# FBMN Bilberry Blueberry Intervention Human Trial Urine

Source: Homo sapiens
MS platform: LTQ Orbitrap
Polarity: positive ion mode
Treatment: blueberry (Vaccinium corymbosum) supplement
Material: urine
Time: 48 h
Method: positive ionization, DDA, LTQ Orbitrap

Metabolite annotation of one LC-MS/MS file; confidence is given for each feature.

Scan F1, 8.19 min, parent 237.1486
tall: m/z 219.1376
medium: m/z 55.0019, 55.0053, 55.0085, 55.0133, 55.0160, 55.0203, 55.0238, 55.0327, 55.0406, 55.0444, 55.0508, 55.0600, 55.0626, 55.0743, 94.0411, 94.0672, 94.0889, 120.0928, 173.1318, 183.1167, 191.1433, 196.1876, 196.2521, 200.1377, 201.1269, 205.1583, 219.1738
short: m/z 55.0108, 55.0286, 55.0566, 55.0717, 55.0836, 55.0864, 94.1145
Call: Ion formula C14H21O3+; adduct and structure open. Estimated probability 0.97.
Fragment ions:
  m/z 219.1376 C14H19O2+ (loss of H2O)
  m/z 201.1269 C14H17O+ (loss of 2 H2O)
  m/z 191.1433 C13H19O+ (loss of CH2O2)
  m/z 183.1167 C14H15+ (loss of 3 H2O)
  m/z 173.1318 C13H17+ (loss of CH2O2 + H2O)

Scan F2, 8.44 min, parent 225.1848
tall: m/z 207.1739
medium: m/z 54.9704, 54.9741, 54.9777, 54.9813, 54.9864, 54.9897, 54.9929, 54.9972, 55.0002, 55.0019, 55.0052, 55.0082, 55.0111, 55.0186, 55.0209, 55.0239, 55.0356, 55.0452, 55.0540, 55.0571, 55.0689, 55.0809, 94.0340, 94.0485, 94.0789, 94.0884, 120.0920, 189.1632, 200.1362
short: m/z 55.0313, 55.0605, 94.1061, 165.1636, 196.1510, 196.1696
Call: Ion formula C14H25O2+; adduct and structure open. Estimated probability 0.97.
Fragment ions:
  m/z 207.1739 C14H23O+ (loss of H2O)
  m/z 189.1632 C14H21+ (loss of 2 H2O)
  m/z 165.1636 C12H21+ (loss of C2H4O2)
  m/z 55.0540 C4H7+ (loss of C10H18O2)
  m/z 55.0186 C3H3O+ (loss of C11H22O)
Chance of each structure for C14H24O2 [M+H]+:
  CC1(C)C2CCC1(C)C1(CCCC(O)O1)C2, p=7%
  14-methyl-1-oxacyclotetradec-11-en-2-one, CC1CC=CCCCCCCCCC(=O)O1, p=4%
  something else, p=89%

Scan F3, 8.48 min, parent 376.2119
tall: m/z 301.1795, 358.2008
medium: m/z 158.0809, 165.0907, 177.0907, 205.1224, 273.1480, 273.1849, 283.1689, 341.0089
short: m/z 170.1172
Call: Ion C21H30NO5+, likely [M+H]+ of C21H29NO5; structure open. Estimated probability 0.74.
Fragment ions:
  m/z 358.2008 C21H28NO4+ (loss of H2O)
  m/z 301.1795 C19H25O3+ (loss of C2H5NO2)
  m/z 283.1689 C19H23O2+ (loss of C2H7NO3)
  m/z 273.1849 C18H25O2+ (loss of C3H5NO3)
  m/z 273.1480 C17H21O3+ (loss of C4H9NO2)
  m/z 205.1224 C13H17O2+ (loss of C8H13NO3)
  m/z 177.0907 C11H13O2+ (loss of C10H17NO3)
  m/z 170.1172 C9H16NO2+
  m/z 165.0907 C10H13O2+
  m/z 158.0809 C7H12NO3+

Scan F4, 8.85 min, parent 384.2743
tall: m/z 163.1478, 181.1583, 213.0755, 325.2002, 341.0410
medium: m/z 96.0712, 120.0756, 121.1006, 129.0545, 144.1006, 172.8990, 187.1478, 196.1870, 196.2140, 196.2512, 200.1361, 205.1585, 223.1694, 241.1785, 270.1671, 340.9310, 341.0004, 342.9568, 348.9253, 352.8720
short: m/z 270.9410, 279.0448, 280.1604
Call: Ion formula C21H38NO5+; adduct and structure open. Estimated probability 1.00.
Fragment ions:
  m/z 325.2002 C18H29O5+ (loss of C3H9N)
  m/z 241.1785 C14H25O3+ (loss of C7H13NO2)
  m/z 223.1694 C14H23O2+ (loss of C7H15NO3)
  m/z 213.0755 C10H13O5+ (loss of C11H25N)
  m/z 205.1585 C14H21O+ (loss of C7H17NO4)
  m/z 187.1478 C14H19+ (loss of C7H19NO5)
  m/z 181.1583 C12H21O+
  m/z 163.1478 C12H19+
  m/z 144.1006 C7H14NO2+
  m/z 129.0545 C6H9O3+
  m/z 121.1006 C9H13+

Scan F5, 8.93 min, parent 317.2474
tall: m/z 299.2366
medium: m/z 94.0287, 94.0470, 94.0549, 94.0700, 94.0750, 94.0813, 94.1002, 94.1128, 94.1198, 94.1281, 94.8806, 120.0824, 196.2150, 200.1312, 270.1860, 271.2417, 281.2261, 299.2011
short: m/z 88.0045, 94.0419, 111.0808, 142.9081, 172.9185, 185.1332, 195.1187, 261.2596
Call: Ion C21H33O2+, likely [M+H]+ of C21H32O2; structure open. Estimated probability 0.90.
Fragment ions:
  m/z 299.2366 C21H31O+ (loss of H2O)
  m/z 281.2261 C21H29+ (loss of 2 H2O)
  m/z 271.2417 C20H31+ (loss of CH2O2)
  m/z 111.0808 C7H11O+
Chance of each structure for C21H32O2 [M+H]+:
  5beta-pregnan-3,20-dione, CC(=O)C1CCC2C3CCC4CC(=O)CCC4(C)C3CCC12C, p=31%
  pregnenolone, CC(=O)C1CCC2C3CC=C4CC(O)CCC4(C)C3CCC12C, p=21%
  Norboletone, CCC1(O)CCC2C3CCC4=CC(=O)CCC4C3CCC21CC, p=6%
  something else, p=42%

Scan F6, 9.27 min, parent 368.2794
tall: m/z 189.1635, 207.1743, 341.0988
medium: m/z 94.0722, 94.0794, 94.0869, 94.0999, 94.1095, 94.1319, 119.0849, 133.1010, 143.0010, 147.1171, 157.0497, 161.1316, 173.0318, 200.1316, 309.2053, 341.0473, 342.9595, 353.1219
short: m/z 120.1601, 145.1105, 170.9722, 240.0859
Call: Ion formula C21H38NO4+; adduct and structure open. Estimated probability 0.98.
Fragment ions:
  m/z 309.2053 C18H29O4+ (loss of C3H9N)
  m/z 207.1743 C14H23O+ (loss of C7H15NO3)
  m/z 189.1635 C14H21+ (loss of C7H17NO4)
  m/z 161.1316 C12H17+
  m/z 157.0497 C7H9O4+
  m/z 147.1171 C11H15+
  m/z 133.1010 C10H13+
  m/z 119.0849 C9H11+

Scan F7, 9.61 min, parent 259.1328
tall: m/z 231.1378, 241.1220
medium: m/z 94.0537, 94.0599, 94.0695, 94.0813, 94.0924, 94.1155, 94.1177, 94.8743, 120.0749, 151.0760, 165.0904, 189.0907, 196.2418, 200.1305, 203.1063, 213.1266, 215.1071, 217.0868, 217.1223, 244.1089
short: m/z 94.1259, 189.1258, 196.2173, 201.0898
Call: Ion formula C16H19O3+; adduct and structure open. Estimated probability 1.00.
Fragment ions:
  m/z 241.1220 C16H17O2+ (loss of H2O)
  m/z 231.1378 C15H19O2+ (loss of CO)
  m/z 217.1223 C14H17O2+ (loss of C2H2O)
  m/z 215.1071 C14H15O2+ (loss of C2H4O)
  m/z 213.1266 C15H17O+ (loss of CH2O2)
  m/z 203.1063 C13H15O2+ (loss of C3H4O)
  m/z 201.0898 C13H13O2+ (loss of C3H6O)
  m/z 189.0907 C12H13O2+ (loss of C4H6O)
  m/z 165.0904 C10H13O2+ (loss of C6H6O)
  m/z 151.0760 C9H11O2+ (loss of C7H8O)

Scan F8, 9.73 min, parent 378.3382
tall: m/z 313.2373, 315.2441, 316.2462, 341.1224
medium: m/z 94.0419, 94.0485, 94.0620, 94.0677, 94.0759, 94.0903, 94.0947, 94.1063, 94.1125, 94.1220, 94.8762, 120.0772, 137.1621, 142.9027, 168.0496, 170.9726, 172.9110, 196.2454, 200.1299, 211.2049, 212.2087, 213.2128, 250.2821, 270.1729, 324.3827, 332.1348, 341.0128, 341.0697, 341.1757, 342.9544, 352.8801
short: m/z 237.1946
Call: Not annotated.

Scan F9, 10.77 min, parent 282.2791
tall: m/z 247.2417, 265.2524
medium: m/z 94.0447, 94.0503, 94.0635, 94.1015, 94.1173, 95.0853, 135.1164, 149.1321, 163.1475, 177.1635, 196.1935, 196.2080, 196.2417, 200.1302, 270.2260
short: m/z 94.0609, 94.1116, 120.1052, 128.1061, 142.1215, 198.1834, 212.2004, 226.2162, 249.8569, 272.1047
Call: Ion formula C18H36NO+; adduct and structure open. Estimated probability 1.00.
Fragment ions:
  m/z 265.2524 C18H33O+ (loss of NH3)
  m/z 247.2417 C18H31+ (loss of H2O + NH3)
  m/z 226.2162 C14H28NO+ (loss of C4H8)
  m/z 212.2004 C13H26NO+ (loss of C5H10)
  m/z 149.1321 C11H17+ (loss of C7H19NO)
  m/z 142.1215 C8H16NO+ (loss of C10H20)
  m/z 135.1164 C10H15+ (loss of C8H21NO)
  m/z 128.1061 C7H14NO+ (loss of C11H22)
  m/z 95.0853 C7H11+ (loss of C11H25NO)
